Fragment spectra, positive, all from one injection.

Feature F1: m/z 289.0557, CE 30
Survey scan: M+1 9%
95.0129,58% = C5H3O2+; 113.0234,26% = C5H5O3+; 141.0183,19% = C6H5O4+; 163.0393,12% = C9H7O3+;
177.0390,8% = C6H9O6+; 181.0496,8% = C9H9O4+; 191.0337,7% = C10H7O4+ (CH6O5 lost); 209.0445,20% = C10H9O5+ (CH4O4 lost);
271.0448,30% = C11H11O8+ (H2O lost); 289.0557,100% = precursor
Interpretation: The ion is C11H13O9+. RT 3.0 min.

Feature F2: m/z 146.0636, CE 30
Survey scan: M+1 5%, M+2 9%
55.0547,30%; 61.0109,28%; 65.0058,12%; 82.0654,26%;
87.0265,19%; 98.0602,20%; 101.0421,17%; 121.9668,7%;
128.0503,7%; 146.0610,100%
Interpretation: Not annotated. RT 3.0 min.

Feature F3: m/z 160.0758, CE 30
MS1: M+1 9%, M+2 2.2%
95.0493,4%; 115.0541,2%; 117.0574,32% = C8H7N+•; 128.0496,24% = C9H6N+ (CH4O lost);
129.0574,8%; 132.0810,3%; 145.0524,94% = C9H7NO+•; 146.0602,9% = C9H8NO+ (CH2 lost);
160.0759,100% = precursor
Interpretation: The ion is C10H10NO+. RT 3.1 min.

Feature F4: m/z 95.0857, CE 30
53.0390,2%; 55.0546,22% = C4H7+ (C3H4 lost); 65.0387,3%; 67.0545,74% = C5H7+ (C2H4 lost);
91.0547,2%; 93.0701,11%; 95.0857,100% = precursor
Interpretation: The ion is C7H11+. May be an in-source fragment. RT 3.1 min.

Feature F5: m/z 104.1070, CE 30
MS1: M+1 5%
58.0654,2% = C3H8N+ dimethyliminium; 59.0733,1%; 60.0811,28% = C3H10N+ protonated trimethylamine; 104.1071,100% = precursor
Interpretation: Best structure, with high confidence: Choline, C[N+](C)(C)CCO (C5H14NO, [M]+). RT 3.1 min.
Ranked candidates for C5H14NO [M]+: 93% Choline, C[N+](C)(C)CCO; 7% other

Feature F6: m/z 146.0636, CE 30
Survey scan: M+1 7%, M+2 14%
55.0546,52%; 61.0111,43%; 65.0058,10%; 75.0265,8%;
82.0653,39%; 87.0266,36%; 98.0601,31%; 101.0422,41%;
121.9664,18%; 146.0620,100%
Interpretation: No confident match or formula. RT 3.2 min.

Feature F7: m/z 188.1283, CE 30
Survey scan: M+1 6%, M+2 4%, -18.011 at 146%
83.0858,8% = C6H11+; 97.1013,20% = C7H13+ (C2H5NO3 lost); 107.0856,22% = C8H11+ (CH7NO3 lost); 124.1122,14% = C8H14N+ (CH2O2 + H2O lost);
125.0963,31% = C8H13O+ (CH5NO2 lost); 135.0805,19% = C9H11O+ (2 H2O + NH3 lost); 142.1228,19% = C8H16NO+ (CH2O2 lost); 153.0912,19% = C9H13O2+ (H2O + NH3 lost);
161.0299,7%; 170.1178,100% = C9H16NO2+ (H2O lost)
Interpretation: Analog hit: Azelaic acid | O=C(O)CCCCCCCC(=O)O | [M+H]+ | delta -0.9840 | +HN -O. (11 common, 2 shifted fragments) Formula C9H17NO3, [M+H]+. The link is tentative. RT 3.2 min.

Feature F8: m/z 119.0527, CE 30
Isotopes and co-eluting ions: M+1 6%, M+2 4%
55.0546,62% = C4H7+ (CH4OS lost); 62.9903,3% = CH3OS+ (C4H8 lost); 65.0058,11% = CH5OS+ (C4H6 lost); 77.0057,1%;
91.0216,4% = C3H7OS+ (C2H4 lost); 91.0544,17%; 119.0528,100% = precursor
Interpretation: C5H11OS+; most likely C5H10OS as [M+H]+. No structure assigned. RT 3.2 min.

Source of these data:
Sample origin: Arabidopsis thaliana
MS platform: Thermo Q Exactive HF hybrid Orbitrap
Sample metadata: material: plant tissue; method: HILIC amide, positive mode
Dataset: Arabidopsis Nit1 knockout metabolomics
Accession: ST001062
